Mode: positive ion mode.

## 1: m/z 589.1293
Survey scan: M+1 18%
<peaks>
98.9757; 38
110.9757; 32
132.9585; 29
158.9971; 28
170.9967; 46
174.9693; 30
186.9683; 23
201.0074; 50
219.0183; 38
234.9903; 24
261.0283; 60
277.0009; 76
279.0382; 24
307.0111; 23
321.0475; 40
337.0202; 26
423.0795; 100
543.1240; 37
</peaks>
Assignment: Unknown. Elutes at 1.6 min. CE 40.

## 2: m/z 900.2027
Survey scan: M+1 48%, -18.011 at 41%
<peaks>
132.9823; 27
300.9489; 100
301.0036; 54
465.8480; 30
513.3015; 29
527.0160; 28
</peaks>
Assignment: Not annotated. Elutes at 1.7 min. CE 40.

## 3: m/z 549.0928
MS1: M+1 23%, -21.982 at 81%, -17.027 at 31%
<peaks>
176.9673; 27 [C4HO8+]
178.9834; 19 [C4H3O8+]
182.9768; 62
194.9767; 75
206.9762; 23
218.9777; 17
224.9874; 41 [C9H7O3P2+]
236.9879; 17
242.9984; 27
248.9876; 24
266.9979; 73 [C11H9O4P2+]
278.9990; 16
300.9760; 100 [C10H6O9P+]
321.0079; 16 [C14H11O5P2+]
327.0194; 24
351.0201; 38
369.0302; 84 [C15H15O7P2+]
387.0404; 62 [C15H17O8P2+]
</peaks>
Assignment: Level 4: C21H27O13P2+. Elutes at 1.6 min. CE 40.

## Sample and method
Species: Triticum aestivum
MS platform: Thermo Q Exactive HF-X Orbitrap
Strain: Zhoumai 22
Material: grain
Extract: 80% methanol
Method: positive polarity, C18
Run details: sample source: wheat grains; cultivar: ZM22
Dataset: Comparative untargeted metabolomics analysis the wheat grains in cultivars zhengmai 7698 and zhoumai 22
